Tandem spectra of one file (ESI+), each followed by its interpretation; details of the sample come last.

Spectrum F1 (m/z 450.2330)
155.070(1000); 433.206(918) "C20H33O10+ loss of NH3"; 434.209(283); 173.083(259) "C11H11NO+•"; 217.110(167) "C13H15NO2+•"; 111.044(150) "C6H7O2+"; 156.076(137); 389.187(116)
83.050(34); 390.192(29); 129.056(28); 140.070(26); 240.275(25); 87.008(23); 154.041(22); 83.087(19)
What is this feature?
The ion is C20H36NO10+. Estimated probability 0.99. Retention time: 102 s.

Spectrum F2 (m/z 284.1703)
89.060(1000) "C4H9O2+"; 239.148(752) "C10H23O6+ loss of CH3NO"; 133.086(729); 103.076(209) "C5H11O2+"; 103.040(195); 267.143(173) "C11H23O7+ loss of NH3"; 117.055(123) "C5H9O3+"; 240.156(113)
177.112(105) "C8H17O4+"; 249.133(79) "C11H21O6+ loss of H2O + NH3"; 134.091(74); 151.098(66); 87.045(61); 121.087(58); 90.065(50); 107.071(41) "C4H11O3+"
149.073(37); 253.168(37); 161.083(37); 268.151(34); 195.126(33); 147.103(32)
What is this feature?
C11H26NO7+; most likely C11H22O7 as [M+NH4]+. No structure assigned. Estimated probability 1.00. Retention time: 102 s.
Candidates for C11H22O7 [M+NH4]+, with the chance of each: 0.18 O=COCCOCCOCCOCCOCCO (in silico); 0.82 something else

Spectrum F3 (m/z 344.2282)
89.060(1000) "C4H9O2+"; 133.086(672); 327.201(373) "C14H31O8+ loss of NH3"; 177.112(183) "C8H17O4+"; 328.210(108); 283.179(67); 140.070(60); 90.064(59)
123.093(58); 151.088(54); 134.090(33); 87.045(31); 239.151(29); 107.071(26); 155.072(25); 173.081(21)
232.929(19); 250.940(17); 209.210(14); 184.007(13)
Identity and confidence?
Best structure, with high confidence: heptaethylene glycol, OCCOCCOCCOCCOCCOCCOCCO (C14H30O8, [M+NH4]+). Estimated probability 0.95. Retention time: 104 s.
Candidates for C14H30O8 [M+NH4]+, with the chance of each: 0.95 heptaethylene glycol, OCCOCCOCCOCCOCCOCCOCCO; 0.05 something else

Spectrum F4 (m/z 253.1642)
103.076(1000) "C5H11O2+"; 89.060(729) "C4H9O2+"; 133.086(346); 147.101(160) "C7H15O3+"; 253.164(97) "C11H25O6+ precursor"; 104.079(68); 177.112(47) "C8H17O4+ loss of C3H8O2"; 90.063(38)
134.089(30); 107.071(22); 209.138(19); 87.045(17); 148.105(15); 192.077(14); 165.112(14)
What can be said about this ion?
The ion is C11H25O6+. Estimated probability 1.00. Retention time: 105 s.

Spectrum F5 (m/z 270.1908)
103.076(1000) "C5H11O2+"; 253.164(707) "C11H25O6+ loss of NH3"; 89.060(651) "C4H9O2+"; 133.086(462); 147.101(303) "C7H15O3+"; 254.167(127); 177.112(100) "C8H17O4+ loss of C3H11NO2"; 104.079(70)
134.089(39); 209.138(38); 165.112(32); 90.063(31); 148.105(29); 107.070(16); 178.115(13); 87.044(11)
What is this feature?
Best structure, with high confidence: 2,5,8,11,14-Pentaoxahexadecan-16-ol, COCCOCCOCCOCCOCCO (C11H24O6, [M+NH4]+). Likely class: Organooxygen compounds. Estimated probability 0.95. Retention time: 105 s.
Candidates for C11H24O6 [M+NH4]+, with the chance of each: 0.95 2,5,8,11,14-Pentaoxahexadecan-16-ol, COCCOCCOCCOCCOCCO; 0.05 something else

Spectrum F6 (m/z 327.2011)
89.060(1000) "C4H9O2+"; 133.086(572); 177.112(115) "C8H17O4+"; 327.200(89) "C14H31O8+ precursor"; 90.063(52); 134.089(48); 107.071(42) "C4H11O3+"; 87.044(33)
283.175(29); 239.149(21); 99.044(21); 149.071(21); 167.081(21); 178.115(16); 221.138(12); 117.055(11)
Which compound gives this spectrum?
The ion is C14H31O8+. Estimated probability 1.00. Retention time: 108 s.

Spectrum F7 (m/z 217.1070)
155.070(1000); 173.081(881) "C8H13O4+ loss of C2H4O"; 217.107(740) "C10H17O5+ precursor"; 111.044(507) "C6H7O2+"; 129.055(317) "C6H9O3+ loss of C4H8O2"; 83.050(160) "C5H7O+"; 101.060(147) "C5H9O2+"; 89.060(119) "C4H9O2+"
156.073(108); 174.084(103); 194.943(90); 199.097(88) "C10H15O4+ loss of H2O"; 127.075(51) "C7H11O2+ loss of C3H6O3"; 112.047(42); 85.065(34); 173.107(33)
147.065(29); 113.060(29); 89.024(25); 87.045(20); 130.058(19); 83.086(19)
Identity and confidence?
The ion is C10H17O5+. Estimated probability 0.99. Retention time: 110 s.

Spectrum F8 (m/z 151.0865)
108.081(1000) "C7H10N+ loss of HNCO"; 151.086(791) "C8H11N2O+ precursor"; 134.060(337) "C8H8NO+ loss of NH3"; 93.058(130) "C6H7N+•"; 109.084(93); 106.065(67) "C7H8N+ loss of CH3NO"; 91.055(63) "C7H7+ loss of CH4N2O"; 135.063(37)
109.065(34); 107.960(13)
Annotation?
The ion is C8H11N2O+. Estimated probability 1.00. Retention time: 113 s.

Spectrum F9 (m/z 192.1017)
192.102(1000) "C11H14NO2+ precursor"; 135.044(46) "C8H7O2+ loss of C3H7N"; 178.086(27) "C10H12NO2+ loss of CH2"; 150.091(22) "C9H12NO+ loss of C2H2O"; 149.073(12); 169.976(9); 168.980(8); 170.973(8)
133.066(8); 107.961(6)
Best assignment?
The ion is C11H14NO2+. Estimated probability 0.99. Retention time: 114 s.

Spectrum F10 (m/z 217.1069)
155.070(1000); 173.081(964) "C8H13O4+ loss of C2H4O"; 217.107(759) "C10H17O5+ precursor"; 111.044(580) "C6H7O2+"; 129.055(258) "C6H9O3+ loss of C4H8O2"; 101.060(159) "C5H9O2+"; 83.050(155) "C5H7O+"; 174.084(113)
89.060(113) "C4H9O2+"; 156.073(106); 199.096(93) "C10H15O4+ loss of H2O"; 127.075(50) "C7H11O2+ loss of C3H6O3"; 112.048(46); 89.024(32); 85.065(30); 147.065(24)
194.943(22); 87.044(21); 113.060(20); 130.058(20); 83.086(19); 200.100(13)
What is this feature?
The ion is C10H17O5+. Estimated probability 0.99. Retention time: 116 s.

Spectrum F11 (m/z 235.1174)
173.081(1000) "C8H13O4+ loss of C2H6O2"; 217.107(520) "C10H17O5+ loss of H2O"; 155.070(513); 111.044(439) "C6H7O2+"; 101.060(346) "C5H9O2+"; 129.055(337) "C6H9O3+"; 83.050(121) "C5H7O+"; 147.065(116) "C6H11O4+ loss of C4H8O2"
174.084(116); 89.060(82) "C4H9O2+"; 218.110(82); 199.096(65) "C10H15O4+ loss of 2 H2O"; 156.074(57); 107.070(54) "C4H11O3+"; 219.076(50); 112.048(40)
213.922(39); 102.063(29); 130.058(29); 127.075(20); 175.086(17); 149.071(17)
What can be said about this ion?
C10H19O6+; most likely C10H18O6 as [M+H]+. No structure assigned. Likely class: Hydroxy acids and derivatives. Estimated probability 0.99. Retention time: 116 s.
Candidates for C10H18O6 [M+H]+, with the chance of each: 0.52 6-[2-(2-hydroxyethoxy)ethoxy]-6-oxohexanoic acid, O=C(O)CCCCC(=O)OCCOCCO; 0.18 bis(2-hydroxyethyl) hexanedioate, O=C(CCCCC(=O)OCCO)OCCO; 0.30 something else

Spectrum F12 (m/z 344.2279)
89.060(1000) "C4H9O2+"; 133.086(716); 327.201(402) "C14H31O8+ loss of NH3"; 177.112(176) "C8H17O4+"; 328.204(76); 134.091(45); 107.071(39); 87.045(38)
103.077(37); 90.064(36); 239.153(33); 123.093(32); 283.179(31); 221.141(29); 178.118(24); 327.166(22)
151.088(22); 263.189(18); 195.125(12); 101.061(10)
Annotation?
Best structure, with high confidence: heptaethylene glycol, OCCOCCOCCOCCOCCOCCOCCO (C14H30O8, [M+NH4]+). Estimated probability 0.96. Retention time: 116 s.
Candidates for C14H30O8 [M+NH4]+, with the chance of each: 0.96 heptaethylene glycol, OCCOCCOCCOCCOCCOCCOCCO; 0.04 something else

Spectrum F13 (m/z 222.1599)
222.160(1000) "C12H20N3O+ precursor"; 100.076(649) "C5H10NO+"; 149.071(546) "C8H9N2O+ loss of C4H11N"; 75.100(345); 151.086(266) "C8H11N2O+ loss of C4H9N"; 124.076(55) "C7H10NO+ loss of C5H10N2"; 150.075(54); 121.076(48) "C7H9N2+"
155.974(44); 101.079(38); 89.060(37); 205.098(32); 200.973(29); 177.956(26); 178.123(24); 119.049(21)
134.047(21); 117.091(19); 106.065(15); 163.039(11); 163.075(11); 133.086(7)
Which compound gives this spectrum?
C12H20N3O+; most likely C12H19N3O as [M+H]+. No structure assigned. Estimated probability 0.99. Retention time: 117 s.
Candidates for C12H19N3O [M+H]+, with the chance of each: 0.12 3-(3-amino-4-methylphenyl)-1,1-diethylurea, CCN(CC)C(=O)Nc1ccc(C)c(N)c1; 0.11 3-(3-amino-2-methylphenyl)-1,1-diethylurea, CCN(CC)C(=O)Nc1cccc(N)c1C; 0.08 3-(5-amino-2-methylphenyl)-1,1-diethylurea, CCN(CC)C(=O)Nc1cc(N)ccc1C; 0.69 something else

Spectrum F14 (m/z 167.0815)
149.071(1000) "C8H9N2O+ loss of H2O"; 167.081(719) "C8H11N2O2+ precursor"; 126.091(497); 123.092(425) "C7H11N2+ loss of CO2"; 106.065(291) "C7H8N+ loss of CH3NO2"; 124.076(220) "C7H10NO+ loss of HNCO"; 84.960(152); 150.075(110)
116.966(97); 139.982(67); 121.076(64) "C7H9N2+ loss of CH2O2"; 102.971(60); 108.068(52); 120.981(52); 127.075(37); 146.059(36)
124.095(35); 79.055(31); 107.069(27); 144.961(22); 109.065(21); 125.079(19)
What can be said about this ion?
C8H11N2O2+; most likely C8H10N2O2 as [M+H]+. No structure assigned. Estimated probability 0.96. Retention time: 120 s.

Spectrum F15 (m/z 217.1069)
155.070(1000); 173.081(948) "C8H13O4+ loss of C2H4O"; 217.107(914) "C10H17O5+ precursor"; 111.044(516) "C6H7O2+"; 129.055(344) "C6H9O3+ loss of C4H8O2"; 194.943(246); 101.060(156) "C5H9O2+"; 83.050(145) "C5H7O+"
89.060(111) "C4H9O2+"; 156.073(103); 199.096(102) "C10H15O4+ loss of H2O"; 174.084(92); 141.000(55); 87.045(42) "C4H7O2+"; 127.075(38); 112.047(38)
85.065(36); 95.050(34); 212.954(33); 195.943(31); 130.058(30); 147.065(29)
Identity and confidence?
The ion is C10H17O5+. Estimated probability 0.99. Retention time: 122 s.

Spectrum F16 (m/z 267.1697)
167.081(1000) "C8H11N2O2+"; 149.071(346) "C8H9N2O+"; 83.086(291) "C6H11+"; 168.085(102); 106.065(36); 150.074(33); 117.055(32); 123.092(32)
124.076(28); 84.089(27); 193.097(27); 249.159(25); 103.075(17); 89.060(15); 121.076(13); 223.117(12)
169.097(12); 87.044(11); 101.096(11)
Best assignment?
Best ion formula, uncertain: C14H23N2O3+. Estimated probability 0.86. Retention time: 123 s.

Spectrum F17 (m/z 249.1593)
167.081(1000) "C8H11N2O2+ loss of C6H10"; 83.086(496) "C6H11+"; 149.071(400) "C8H9N2O+"; 168.085(113); 249.159(109) "C14H21N2O2+ precursor"; 193.097(71) "C10H13N2O2+ loss of C4H8"; 84.089(40); 106.065(37)
150.075(36); 179.081(36); 124.076(33); 123.092(24); 175.086(15); 121.076(12)
Identity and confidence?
C14H21N2O2+; most likely C14H20N2O2 as [M+H]+. No structure assigned. Likely class: Benzene and substituted derivatives. Estimated probability 0.93. Retention time: 123 s.

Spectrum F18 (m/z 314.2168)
103.076(1000) "C5H11O2+"; 89.060(699) "C4H9O2+"; 297.190(485) "C13H29O7+ loss of NH3"; 133.086(471); 147.101(299) "C7H15O3+"; 177.112(128); 298.194(92); 104.079(67)
123.092(57); 134.089(36); 90.063(35); 148.105(27); 209.138(27); 253.164(27); 191.127(16); 87.045(14)
149.071(13); 178.115(12); 107.071(11); 221.137(11)
Best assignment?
C13H32NO7+; most likely C13H28O7 as [M+NH4]+. No structure assigned. Estimated probability 1.00. Retention time: 125 s.
Candidates for C13H28O7 [M+NH4]+, with the chance of each: 0.50 hexaethylene glycol monomethyl ether, COCCOCCOCCOCCOCCOCCO; 0.50 something else

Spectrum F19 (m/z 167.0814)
167.081(1000) "C8H11N2O2+ precursor"; 149.071(829) "C8H9N2O+ loss of H2O"; 123.092(761) "C7H11N2+ loss of CO2"; 84.960(376); 116.966(208); 124.076(208) "C7H10NO+ loss of HNCO"; 106.065(189) "C7H8N+ loss of CH3NO2"; 102.971(165)
139.982(129); 120.981(120); 108.068(116) "C6H8N2+•"; 121.076(111) "C7H9N2+ loss of CH2O2"; 150.075(101); 126.091(72); 124.095(62); 144.961(50)
149.023(35); 143.997(27); 79.055(26); 138.991(25); 115.970(17); 154.969(17)
Best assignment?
C8H11N2O2+; most likely C8H10N2O2 as [M+H]+. No structure assigned. Estimated probability 0.96. Retention time: 132 s.

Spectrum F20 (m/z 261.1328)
155.070(1000); 261.133(440) "C12H21O6+ precursor"; 173.081(340) "C8H13O4+ loss of C4H8O2"; 244.071(316); 111.044(159) "C6H7O2+"; 149.023(146); 156.076(131); 127.077(126)
83.050(96) "C5H7O+"; 129.055(91) "C6H9O3+"; 217.110(85); 149.071(83); 89.061(67); 245.079(57); 100.077(48); 101.061(47)
199.099(46); 216.079(39); 237.911(39); 113.061(23); 174.086(23); 84.961(22)
Annotation?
The ion is C12H21O6+. This ion alone may not settle the call. Estimated probability 0.97. Retention time: 133 s.

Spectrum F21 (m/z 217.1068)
155.070(1000); 173.080(907) "C8H13O4+ loss of C2H4O"; 111.044(606) "C6H7O2+"; 217.106(600) "C10H17O5+ precursor"; 129.054(302) "C6H9O3+ loss of C4H8O2"; 101.060(179) "C5H9O2+"; 83.049(173) "C5H7O+"; 156.073(114)
174.084(106); 89.060(103) "C4H9O2+"; 199.096(85) "C10H15O4+ loss of H2O"; 127.075(53) "C7H11O2+ loss of C3H6O3"; 112.047(51); 85.065(31); 89.024(29); 147.065(27)
130.058(27); 113.060(23); 87.044(21); 83.086(16); 102.063(13); 200.099(13)
Identity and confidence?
The ion is C10H17O5+. Estimated probability 0.99. Retention time: 140 s.

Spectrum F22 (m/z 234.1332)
217.107(1000) "C10H17O5+ loss of NH3"; 173.081(540) "C8H13O4+ loss of C2H7NO"; 155.070(349); 111.044(240) "C6H7O2+"; 218.110(153); 214.067(104); 146.041(72); 155.047(71)
129.054(65) "C6H9O3+"; 199.096(63) "C10H15O4+ loss of H2O + NH3"; 124.046(59); 174.084(55); 89.060(47) "C4H9O2+"; 101.060(45) "C5H9O2+"; 133.051(41); 83.050(33)
156.073(33); 214.086(30); 112.048(19); 223.072(15); 187.062(13); 229.074(12)
What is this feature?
The ion is C10H20NO5+. Estimated probability 1.00. Retention time: 141 s.

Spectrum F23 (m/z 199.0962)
111.044(1000) "C6H7O2+ loss of C4H8O2"; 155.070(202); 89.060(140) "C4H9O2+"; 112.047(76); 156.073(23); 83.050(21); 113.060(20); 199.096(16) "C10H15O4+ precursor"
83.086(12); 127.075(12)
Identity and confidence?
The ion is C10H15O4+. Estimated probability 1.00. Retention time: 142 s.

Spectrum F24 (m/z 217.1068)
155.070(1000); 173.081(917) "C8H13O4+ loss of C2H4O"; 111.044(711) "C6H7O2+"; 217.107(638) "C10H17O5+ precursor"; 129.055(180) "C6H9O3+ loss of C4H8O2"; 83.050(179) "C5H7O+"; 101.060(174) "C5H9O2+"; 89.060(121) "C4H9O2+"
156.073(110); 174.084(107); 199.096(96) "C10H15O4+ loss of H2O"; 112.048(59); 127.075(56) "C7H11O2+ loss of C3H6O3"; 85.065(31); 89.024(30); 113.060(22)
87.044(21); 83.086(17); 200.100(14); 147.065(13); 130.058(13); 84.053(13)
Best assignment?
The ion is C10H17O5+. Estimated probability 0.99. Retention time: 145 s.

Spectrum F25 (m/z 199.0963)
111.044(1000) "C6H7O2+ loss of C4H8O2"; 155.070(214); 89.060(140) "C4H9O2+"; 112.048(78); 156.073(25); 83.050(22); 113.060(19); 199.096(17) "C10H15O4+ precursor"
83.086(12); 127.075(11)
Annotation?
The ion is C10H15O4+. Estimated probability 1.00. Retention time: 147 s.

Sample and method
Species: Homo sapiens
Instrument: Q Exactive
Preparation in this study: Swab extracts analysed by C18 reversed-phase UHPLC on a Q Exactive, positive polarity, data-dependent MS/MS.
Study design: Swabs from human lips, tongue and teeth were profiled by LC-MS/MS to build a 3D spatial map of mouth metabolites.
Method: C18 RP-UHPLC, Q Exactive, positive mode
Material: mouth swab
Study: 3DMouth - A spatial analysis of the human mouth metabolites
